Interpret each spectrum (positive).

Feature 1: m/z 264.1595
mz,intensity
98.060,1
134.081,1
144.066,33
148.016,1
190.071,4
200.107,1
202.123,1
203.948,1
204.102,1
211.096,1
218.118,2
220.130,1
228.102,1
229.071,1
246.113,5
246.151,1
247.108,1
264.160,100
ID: The ion is C15H22NO3+. Elutes at 69 s.
Peaks:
m/z 144.066 C6H10NO3+
m/z 218.118 C13H16NO2+ (loss of C2H6O)
m/z 264.160 C15H22NO3+ precursor

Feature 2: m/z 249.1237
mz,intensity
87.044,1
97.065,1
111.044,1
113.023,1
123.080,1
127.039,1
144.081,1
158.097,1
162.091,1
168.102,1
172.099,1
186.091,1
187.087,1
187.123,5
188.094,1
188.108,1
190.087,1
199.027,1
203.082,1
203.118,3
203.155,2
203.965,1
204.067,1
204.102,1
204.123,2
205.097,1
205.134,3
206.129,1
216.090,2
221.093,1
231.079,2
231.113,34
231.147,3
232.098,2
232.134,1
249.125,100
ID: The ion is C13H17N2O3+. Elutes at 64 s.
Peaks:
m/z 187.123 C12H15N2+ (loss of CH2O3)
m/z 203.118 C12H15N2O+ (loss of CH2O2)
m/z 205.134 C12H17N2O+ (loss of CO2)
m/z 231.113 C13H15N2O2+ (loss of H2O)
m/z 232.098 C13H14NO3+ (loss of NH3)
m/z 249.125 C13H17N2O3+ precursor

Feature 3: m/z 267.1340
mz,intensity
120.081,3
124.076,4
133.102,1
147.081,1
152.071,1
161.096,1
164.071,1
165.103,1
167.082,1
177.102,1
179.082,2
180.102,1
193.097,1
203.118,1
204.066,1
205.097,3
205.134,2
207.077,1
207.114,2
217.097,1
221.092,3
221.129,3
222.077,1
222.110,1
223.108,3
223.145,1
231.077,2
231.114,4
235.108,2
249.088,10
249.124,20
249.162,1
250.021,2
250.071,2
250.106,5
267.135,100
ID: The ion is C13H19N2O4+. Elutes at 73 s.
Peaks:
m/z 120.081 C8H10N+
m/z 124.076 C7H10NO+
m/z 133.102 C10H13+
m/z 147.081 C10H11O+
m/z 152.071 C8H10NO2+
m/z 161.096 C11H13O+
m/z 164.071 C9H10NO2+
m/z 165.103 C9H13N2O+
m/z 167.082 C8H11N2O2+
m/z 177.102 C10H13N2O+ (loss of C3H6O3)
m/z 179.082 C9H11N2O2+ (loss of C4H8O2)
m/z 180.102 C10H14NO2+ (loss of C3H5NO2)
m/z 193.097 C10H13N2O2+ (loss of C3H6O2)
m/z 203.118 C12H15N2O+ (loss of CH2O2 + H2O)
m/z 204.066 C11H10NO3+ (loss of C2H9NO)
m/z 205.097 C11H13N2O2+ (loss of C2H6O2)
m/z 205.134 C12H17N2O+ (loss of CH2O3)
m/z 207.077 C10H11N2O3+ (loss of C3H8O)
m/z 207.114 C11H15N2O2+ (loss of C2H4O2)
m/z 217.097 C12H13N2O2+ (loss of CH6O2)
m/z 221.092 C11H13N2O3+ (loss of C2H6O)
m/z 221.129 C12H17N2O2+ (loss of CH2O2)
m/z 222.077 C11H12NO4+ (loss of C2H7N)
m/z 223.108 C11H15N2O3+ (loss of C2H4O)
m/z 223.145 C12H19N2O2+ (loss of CO2)
m/z 231.114 C13H15N2O2+ (loss of 2 H2O)
m/z 235.108 C12H15N2O3+ (loss of CH4O)
m/z 249.124 C13H17N2O3+ (loss of H2O)
m/z 267.135 C13H19N2O4+ precursor

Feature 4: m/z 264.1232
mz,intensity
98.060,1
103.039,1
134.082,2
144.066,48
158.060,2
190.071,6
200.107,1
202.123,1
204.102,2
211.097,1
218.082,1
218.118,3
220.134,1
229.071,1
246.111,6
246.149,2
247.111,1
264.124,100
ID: Ion C14H18NO4+, likely [M+H]+ of C14H17NO4; structure open. Elutes at 65 s.
Possible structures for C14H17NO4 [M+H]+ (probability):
0.31 2-morpholin-4-yl-4-oxo-4-phenylbutanoic acid, O=C(CC(C(=O)O)N1CCOCC1)c1ccccc1
0.69 not listed
Peaks:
m/z 144.066 C6H10NO3+
m/z 158.060 C10H8NO+
m/z 218.118 C13H16NO2+ (loss of CH2O2)
m/z 264.124 C14H18NO4+ precursor

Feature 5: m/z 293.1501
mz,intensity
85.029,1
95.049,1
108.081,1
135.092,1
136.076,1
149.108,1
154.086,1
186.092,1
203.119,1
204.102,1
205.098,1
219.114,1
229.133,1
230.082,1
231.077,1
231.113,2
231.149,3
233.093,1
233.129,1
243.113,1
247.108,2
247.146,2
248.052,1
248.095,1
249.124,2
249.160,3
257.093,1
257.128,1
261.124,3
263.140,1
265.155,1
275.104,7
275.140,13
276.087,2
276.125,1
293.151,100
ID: The ion is C15H21N2O4+. Elutes at 46 s.
Peaks:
m/z 85.029 C4H5O2+
m/z 95.049 C6H7O+
m/z 108.081 C7H10N+
m/z 135.092 C8H11N2+
m/z 136.076 C8H10NO+
m/z 149.108 C9H13N2+
m/z 154.086 C8H12NO2+
m/z 186.092 C12H12NO+
m/z 203.119 C12H15N2O+ (loss of C3H6O3)
m/z 204.102 C12H14NO2+ (loss of C3H7NO2)
m/z 229.133 C14H17N2O+ (loss of CH2O2 + H2O)
m/z 230.082 C13H12NO3+ (loss of C2H9NO)
m/z 231.077 C12H11N2O3+ (loss of C3H10O)
m/z 231.113 C13H15N2O2+ (loss of C2H6O2)
m/z 231.149 C14H19N2O+ (loss of CH2O3)
m/z 233.093 C12H13N2O3+ (loss of C3H8O)
m/z 233.129 C13H17N2O2+ (loss of C2H4O2)
m/z 243.113 C14H15N2O2+ (loss of CH6O2)
m/z 247.108 C13H15N2O3+ (loss of C2H6O)
m/z 249.124 C13H17N2O3+ (loss of C2H4O)
m/z 249.160 C14H21N2O2+ (loss of CO2)
m/z 257.128 C15H17N2O2+ (loss of 2 H2O)
m/z 261.124 C14H17N2O3+ (loss of CH4O)
m/z 263.140 C14H19N2O3+ (loss of CH2O)
m/z 265.155 C14H21N2O3+ (loss of CO)
m/z 275.140 C15H19N2O3+ (loss of H2O)
m/z 293.151 C15H21N2O4+ precursor

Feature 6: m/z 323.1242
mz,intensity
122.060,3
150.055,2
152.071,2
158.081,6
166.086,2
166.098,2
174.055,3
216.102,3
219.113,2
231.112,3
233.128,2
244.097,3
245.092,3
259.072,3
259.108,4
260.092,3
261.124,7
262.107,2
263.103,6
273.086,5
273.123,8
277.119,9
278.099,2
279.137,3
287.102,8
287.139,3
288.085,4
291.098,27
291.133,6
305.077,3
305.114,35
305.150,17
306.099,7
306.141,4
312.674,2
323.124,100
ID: The ion is C15H19N2O6+. Elutes at 46 s.
Peaks:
m/z 122.060 C7H8NO+
m/z 150.055 C8H8NO2+
m/z 152.071 C8H10NO2+
m/z 158.081 C7H12NO3+
m/z 166.086 C9H12NO2+
m/z 174.055 C10H8NO2+
m/z 216.102 C13H14NO2+
m/z 219.113 C12H15N2O2+
m/z 231.112 C13H15N2O2+ (loss of C2H4O4)
m/z 244.097 C14H14NO3+ (loss of CH5NO3)
m/z 245.092 C13H13N2O3+ (loss of C2H6O3)
m/z 259.072 C13H11N2O4+ (loss of C2H8O2)
m/z 259.108 C14H15N2O3+ (loss of CH2O2 + H2O)
m/z 260.092 C14H14NO4+ (loss of CH5NO2)
m/z 261.124 C14H17N2O3+ (loss of CH2O3)
m/z 262.107 C14H16NO4+ (loss of CH3NO2)
m/z 263.103 C13H15N2O4+ (loss of C2H4O2)
m/z 273.086 C14H13N2O4+ (loss of CH6O2)
m/z 277.119 C14H17N2O4+ (loss of CH2O2)
m/z 287.102 C15H15N2O4+ (loss of 2 H2O)
m/z 291.098 C14H15N2O5+ (loss of CH4O)
m/z 305.114 C15H17N2O5+ (loss of H2O)
m/z 323.124 C15H19N2O6+ precursor

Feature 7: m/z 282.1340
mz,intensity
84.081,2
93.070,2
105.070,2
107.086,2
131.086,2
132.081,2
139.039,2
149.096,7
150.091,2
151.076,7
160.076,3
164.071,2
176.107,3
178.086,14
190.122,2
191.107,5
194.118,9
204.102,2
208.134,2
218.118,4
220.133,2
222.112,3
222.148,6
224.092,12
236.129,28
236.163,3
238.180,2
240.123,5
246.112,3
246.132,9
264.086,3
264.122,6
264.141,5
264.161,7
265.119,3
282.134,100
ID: Ion C14H20NO5+, likely [M+H]+ of C14H19NO5; structure open. Likely class: Carboxylic acids and derivatives. Elutes at 41 s.
Peaks:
m/z 84.081 C5H10N+
m/z 93.070 C7H9+
m/z 105.070 C8H9+
m/z 107.086 C8H11+
m/z 131.086 C10H11+
m/z 132.081 C9H10N+
m/z 139.039 C7H7O3+
m/z 149.096 C10H13O+
m/z 150.091 C9H12NO+
m/z 151.076 C9H11O2+
m/z 160.076 C10H10NO+
m/z 164.071 C9H10NO2+
m/z 176.107 C11H14NO+
m/z 178.086 C10H12NO2+
m/z 191.107 C12H15O2+ (loss of C2H5NO3)
m/z 194.118 C11H16NO2+ (loss of C3H4O3)
m/z 204.102 C12H14NO2+ (loss of C2H6O3)
m/z 208.134 C12H18NO2+ (loss of C2H2O3)
m/z 218.118 C13H16NO2+ (loss of CH2O2 + H2O)
m/z 220.133 C13H18NO2+ (loss of CH2O3)
m/z 222.112 C12H16NO3+ (loss of C2H4O2)
m/z 224.092 C11H14NO4+ (loss of C3H6O)
m/z 236.129 C13H18NO3+ (loss of CH2O2)
m/z 240.123 C12H18NO4+ (loss of C2H2O)
m/z 246.112 C14H16NO3+ (loss of 2 H2O)
m/z 264.122 C14H18NO4+ (loss of H2O)
m/z 282.134 C14H20NO5+ precursor

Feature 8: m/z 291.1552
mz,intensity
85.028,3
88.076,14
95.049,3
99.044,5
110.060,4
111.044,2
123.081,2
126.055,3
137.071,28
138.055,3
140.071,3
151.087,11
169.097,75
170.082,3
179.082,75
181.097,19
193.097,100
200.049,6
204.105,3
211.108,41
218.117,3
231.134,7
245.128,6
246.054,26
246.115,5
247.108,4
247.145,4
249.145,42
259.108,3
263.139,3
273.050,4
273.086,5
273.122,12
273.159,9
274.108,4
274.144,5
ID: Ion C12H23N2O6+, likely [M+H]+ of C12H22N2O6; structure open. Elutes at 70 s.
Peaks:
m/z 88.076 C4H10NO+
m/z 99.044 C5H7O2+
m/z 137.071 C7H9N2O+
m/z 151.087 C8H11N2O+
m/z 169.097 C8H13N2O2+
m/z 179.082 C9H11N2O2+
m/z 181.097 C9H13N2O2+
m/z 193.097 C10H13N2O2+ (loss of C2H10O4)
m/z 211.108 C10H15N2O3+ (loss of C2H8O3)
m/z 231.134 C10H19N2O4+ (loss of C2H4O2)
m/z 249.145 C10H21N2O5+ (loss of C2H2O)

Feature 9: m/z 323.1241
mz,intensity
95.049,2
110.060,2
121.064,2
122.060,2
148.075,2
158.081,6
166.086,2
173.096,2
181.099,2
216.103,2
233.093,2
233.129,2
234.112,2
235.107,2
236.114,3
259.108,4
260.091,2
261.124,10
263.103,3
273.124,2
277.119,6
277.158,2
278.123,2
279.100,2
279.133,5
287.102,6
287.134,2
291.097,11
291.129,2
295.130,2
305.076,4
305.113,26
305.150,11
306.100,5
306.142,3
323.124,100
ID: The ion is C15H19N2O6+. Elutes at 71 s.
Peaks:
m/z 95.049 C6H7O+
m/z 110.060 C6H8NO+
m/z 121.064 C8H9O+
m/z 122.060 C7H8NO+
m/z 148.075 C9H10NO+
m/z 158.081 C7H12NO3+
m/z 166.086 C9H12NO2+
m/z 173.096 C12H13O+
m/z 216.103 C13H14NO2+
m/z 233.093 C12H13N2O3+ (loss of C3H6O3)
m/z 233.129 C13H17N2O2+ (loss of C2H2O4)
m/z 259.108 C14H15N2O3+ (loss of CH2O2 + H2O)
m/z 260.091 C14H14NO4+ (loss of CH5NO2)
m/z 261.124 C14H17N2O3+ (loss of CH2O3)
m/z 263.103 C13H15N2O4+ (loss of C2H4O2)
m/z 277.119 C14H17N2O4+ (loss of CH2O2)
m/z 279.133 C14H19N2O4+ (loss of CO2)
m/z 291.097 C14H15N2O5+ (loss of CH4O)
m/z 295.130 C14H19N2O5+ (loss of CO)
m/z 305.113 C15H17N2O5+ (loss of H2O)
m/z 323.124 C15H19N2O6+ precursor

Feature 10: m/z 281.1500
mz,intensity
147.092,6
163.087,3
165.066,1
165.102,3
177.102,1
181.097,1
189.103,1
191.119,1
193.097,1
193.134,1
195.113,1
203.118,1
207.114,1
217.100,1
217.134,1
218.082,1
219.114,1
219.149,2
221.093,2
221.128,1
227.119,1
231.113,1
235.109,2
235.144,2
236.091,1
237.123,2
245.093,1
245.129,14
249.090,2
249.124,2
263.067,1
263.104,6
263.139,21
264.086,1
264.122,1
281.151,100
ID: The ion is C14H21N2O4+. Elutes at 43 s.
Peaks:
m/z 147.092 C9H11N2+
m/z 163.087 C9H11N2O+
m/z 165.066 C8H9N2O2+
m/z 165.102 C9H13N2O+
m/z 181.097 C9H13N2O2+
m/z 193.097 C10H13N2O2+ (loss of C4H8O2)
m/z 193.134 C11H17N2O+ (loss of C3H4O3)
m/z 195.113 C10H15N2O2+ (loss of C4H6O2)
m/z 207.114 C11H15N2O2+ (loss of C3H6O2)
m/z 217.134 C13H17N2O+ (loss of CH2O2 + H2O)
m/z 218.082 C12H12NO3+ (loss of C2H9NO)
m/z 219.114 C12H15N2O2+ (loss of C2H6O2)
m/z 219.149 C13H19N2O+ (loss of CH2O3)
m/z 221.093 C11H13N2O3+ (loss of C3H8O)
m/z 221.128 C12H17N2O2+ (loss of C2H4O2)
m/z 231.113 C13H15N2O2+ (loss of CH6O2)
m/z 235.109 C12H15N2O3+ (loss of C2H6O)
m/z 235.144 C13H19N2O2+ (loss of CH2O2)
m/z 237.123 C12H17N2O3+ (loss of C2H4O)
m/z 245.129 C14H17N2O2+ (loss of 2 H2O)
m/z 249.124 C13H17N2O3+ (loss of CH4O)
m/z 263.139 C14H19N2O3+ (loss of H2O)
m/z 281.151 C14H21N2O4+ precursor

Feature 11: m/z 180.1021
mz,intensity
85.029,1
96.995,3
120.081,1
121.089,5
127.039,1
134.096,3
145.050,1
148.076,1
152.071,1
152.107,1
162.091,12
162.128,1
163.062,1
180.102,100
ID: The ion is C10H14NO2+. Elutes at 40 s.
Peaks:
m/z 85.029 C4H5O2+ (loss of C6H9N)
m/z 120.081 C8H10N+ (loss of C2H4O2)
m/z 121.089 C8H11N+•
m/z 134.096 C9H12N+ (loss of CH2O2)
m/z 148.076 C9H10NO+ (loss of CH4O)
m/z 152.071 C8H10NO2+ (loss of C2H4)
m/z 152.107 C9H14NO+ (loss of CO)
m/z 162.091 C10H12NO+ (loss of H2O)
m/z 180.102 C10H14NO2+ precursor

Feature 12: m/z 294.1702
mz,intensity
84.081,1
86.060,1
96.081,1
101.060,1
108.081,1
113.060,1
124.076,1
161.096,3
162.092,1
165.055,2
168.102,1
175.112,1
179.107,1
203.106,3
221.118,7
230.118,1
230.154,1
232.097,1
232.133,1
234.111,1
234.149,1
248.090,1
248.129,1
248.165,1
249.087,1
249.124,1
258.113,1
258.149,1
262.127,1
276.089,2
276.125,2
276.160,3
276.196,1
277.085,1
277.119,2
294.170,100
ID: The ion is C16H24NO4+. Elutes at 45 s.
Peaks:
m/z 84.081 C5H10N+
m/z 86.060 C4H8NO+
m/z 96.081 C6H10N+
m/z 101.060 C5H9O2+
m/z 108.081 C7H10N+
m/z 113.060 C6H9O2+
m/z 124.076 C7H10NO+
m/z 161.096 C11H13O+
m/z 162.092 C10H12NO+
m/z 165.055 C9H9O3+
m/z 168.102 C9H14NO2+
m/z 175.112 C12H15O+
m/z 179.107 C11H15O2+
m/z 203.106 C13H15O2+ (loss of C3H9NO2)
m/z 221.118 C13H17O3+ (loss of C3H7NO)
m/z 230.118 C14H16NO2+ (loss of C2H8O2)
m/z 230.154 C15H20NO+ (loss of CH2O2 + H2O)
m/z 232.097 C13H14NO3+ (loss of C3H10O)
m/z 232.133 C14H18NO2+ (loss of C2H6O2)
m/z 234.149 C14H20NO2+ (loss of C2H4O2)
m/z 248.165 C15H22NO2+ (loss of CH2O2)
m/z 258.149 C16H20NO2+ (loss of 2 H2O)
m/z 276.160 C16H22NO3+ (loss of H2O)
m/z 294.170 C16H24NO4+ precursor

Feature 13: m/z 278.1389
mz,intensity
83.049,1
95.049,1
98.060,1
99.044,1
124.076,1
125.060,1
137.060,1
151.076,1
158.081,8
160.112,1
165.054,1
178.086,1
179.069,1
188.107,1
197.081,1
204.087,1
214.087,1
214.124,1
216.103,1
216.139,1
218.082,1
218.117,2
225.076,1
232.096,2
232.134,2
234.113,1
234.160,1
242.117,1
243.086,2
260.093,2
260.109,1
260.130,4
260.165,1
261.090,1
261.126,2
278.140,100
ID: The ion is C15H20NO4+. Elutes at 60 s.
Peaks:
m/z 83.049 C5H7O+
m/z 95.049 C6H7O+
m/z 98.060 C5H8NO+
m/z 99.044 C5H7O2+
m/z 124.076 C7H10NO+
m/z 125.060 C7H9O2+
m/z 137.060 C8H9O2+
m/z 151.076 C9H11O2+
m/z 158.081 C7H12NO3+
m/z 160.112 C11H14N+
m/z 165.054 C9H9O3+
m/z 178.086 C10H12NO2+
m/z 188.107 C12H14NO+ (loss of C3H6O3)
m/z 197.081 C10H13O4+ (loss of C5H7N)
m/z 214.087 C13H12NO2+ (loss of C2H8O2)
m/z 214.124 C14H16NO+ (loss of CH2O2 + H2O)
m/z 216.103 C13H14NO2+ (loss of C2H6O2)
m/z 216.139 C14H18NO+ (loss of CH2O3)
m/z 218.082 C12H12NO3+ (loss of C3H8O)
m/z 218.117 C13H16NO2+ (loss of C2H4O2)
m/z 232.096 C13H14NO3+ (loss of C2H6O)
m/z 232.134 C14H18NO2+ (loss of CH2O2)
m/z 234.113 C13H16NO3+ (loss of C2H4O)
m/z 242.117 C15H16NO2+ (loss of 2 H2O)
m/z 278.140 C15H20NO4+ precursor

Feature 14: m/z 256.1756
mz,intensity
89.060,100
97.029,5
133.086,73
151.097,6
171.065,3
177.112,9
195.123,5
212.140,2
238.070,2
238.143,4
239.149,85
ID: Best structure, with high confidence: pentaethylene glycol, OCCOCCOCCOCCOCCO (C10H22O6, [M+NH4]+). Likely class: Organooxygen compounds. Elutes at 60 s.
Possible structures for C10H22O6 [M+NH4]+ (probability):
0.91 pentaethylene glycol, OCCOCCOCCOCCOCCO
0.09 not listed
Peaks:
m/z 89.060 C4H9O2+
m/z 97.029 C5H5O2+
m/z 133.086 C6H13O3+
m/z 151.097 C6H15O4+
m/z 177.112 C8H17O4+ (loss of C2H9NO2)
m/z 195.123 C8H19O5+ (loss of C2H7NO)
m/z 239.149 C10H23O6+ (loss of NH3)

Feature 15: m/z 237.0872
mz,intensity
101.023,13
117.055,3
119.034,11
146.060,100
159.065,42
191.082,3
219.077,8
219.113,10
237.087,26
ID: The ion is C11H13N2O4+. Elutes at 60 s.
Possible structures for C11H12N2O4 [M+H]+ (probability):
0.14 3-(3-hydroxy-2-oxo-2,3-dihydro-1H-indol-3-yl)-alanine, NC(CC1(O)C(=O)Nc2ccccc21)C(=O)O
0.86 not listed
Peaks:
m/z 101.023 C4H5O3+
m/z 119.034 C4H7O4+
m/z 146.060 C9H8NO+ (loss of C2H5NO3)
m/z 159.065 C7H11O4+ (loss of C4H2N2)
m/z 219.077 C11H11N2O3+ (loss of H2O)
m/z 237.087 C11H13N2O4+ precursor

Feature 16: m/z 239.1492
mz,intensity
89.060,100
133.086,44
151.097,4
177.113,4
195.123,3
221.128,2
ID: The ion is C10H23O6+. Likely class: Organooxygen compounds. Elutes at 42 s.
Peaks:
m/z 89.060 C4H9O2+
m/z 133.086 C6H13O3+
m/z 177.113 C8H17O4+ (loss of C2H6O2)

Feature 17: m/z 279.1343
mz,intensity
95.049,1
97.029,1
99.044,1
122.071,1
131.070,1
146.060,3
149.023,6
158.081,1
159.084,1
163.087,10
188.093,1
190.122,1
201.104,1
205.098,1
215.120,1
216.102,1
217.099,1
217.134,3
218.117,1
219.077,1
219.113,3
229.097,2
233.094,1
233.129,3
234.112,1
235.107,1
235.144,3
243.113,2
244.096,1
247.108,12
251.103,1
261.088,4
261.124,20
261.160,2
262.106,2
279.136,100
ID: The ion is C14H19N2O4+. Elutes at 45 s.
Peaks:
m/z 95.049 C6H7O+
m/z 97.029 C5H5O2+
m/z 99.044 C5H7O2+
m/z 131.070 C6H11O3+
m/z 146.060 C9H8NO+
m/z 149.023 C8H5O3+
m/z 163.087 C9H11N2O+
m/z 188.093 C8H14NO4+ (loss of C6H5N)
m/z 216.102 C13H14NO2+ (loss of CH5NO2)
m/z 217.134 C13H17N2O+ (loss of CH2O3)
m/z 218.117 C13H16NO2+ (loss of CH3NO2)
m/z 219.113 C12H15N2O2+ (loss of C2H4O2)
m/z 229.097 C13H13N2O2+ (loss of CH6O2)
m/z 233.129 C13H17N2O2+ (loss of CH2O2)
m/z 234.112 C13H16NO3+ (loss of CH3NO)
m/z 235.107 C12H15N2O3+ (loss of C2H4O)
m/z 235.144 C13H19N2O2+ (loss of CO2)
m/z 243.113 C14H15N2O2+ (loss of 2 H2O)
m/z 247.108 C13H15N2O3+ (loss of CH4O)
m/z 261.124 C14H17N2O3+ (loss of H2O)
m/z 279.136 C14H19N2O4+ precursor

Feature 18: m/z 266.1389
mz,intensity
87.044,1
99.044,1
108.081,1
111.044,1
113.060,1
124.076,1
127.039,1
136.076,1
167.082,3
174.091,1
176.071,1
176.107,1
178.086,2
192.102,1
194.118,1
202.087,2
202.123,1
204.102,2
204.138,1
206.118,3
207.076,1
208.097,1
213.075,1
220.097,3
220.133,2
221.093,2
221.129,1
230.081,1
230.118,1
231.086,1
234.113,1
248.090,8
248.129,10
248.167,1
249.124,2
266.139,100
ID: The ion is C14H20NO4+. Elutes at 58 s.
Peaks:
m/z 87.044 C4H7O2+
m/z 99.044 C5H7O2+
m/z 108.081 C7H10N+
m/z 111.044 C6H7O2+
m/z 113.060 C6H9O2+
m/z 124.076 C7H10NO+
m/z 127.039 C6H7O3+
m/z 136.076 C8H10NO+
m/z 174.091 C11H12NO+ (loss of C3H8O3)
m/z 176.071 C10H10NO2+ (loss of C4H10O2)
m/z 176.107 C11H14NO+ (loss of C3H6O3)
m/z 178.086 C10H12NO2+ (loss of C4H8O2)
m/z 192.102 C11H14NO2+ (loss of C3H6O2)
m/z 194.118 C11H16NO2+ (loss of C3H4O2)
m/z 202.087 C12H12NO2+ (loss of C2H8O2)
m/z 202.123 C13H16NO+ (loss of CH2O2 + H2O)
m/z 204.102 C12H14NO2+ (loss of C2H6O2)
m/z 204.138 C13H18NO+ (loss of CH2O3)
m/z 206.118 C12H16NO2+ (loss of C2H4O2)
m/z 208.097 C11H14NO3+ (loss of C3H6O)
m/z 220.097 C12H14NO3+ (loss of C2H6O)
m/z 220.133 C13H18NO2+ (loss of CH2O2)
m/z 230.118 C14H16NO2+ (loss of 2 H2O)
m/z 234.113 C13H16NO3+ (loss of CH4O)
m/z 248.129 C14H18NO3+ (loss of H2O)
m/z 266.139 C14H20NO4+ precursor

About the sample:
Source given for the study: Ocean Environmental Samples
MS platform: Q Exactive
Method: Q Exactive LC-MS
Data set: 220420 PlumesBlooms EnvMetabOrbi
Accession: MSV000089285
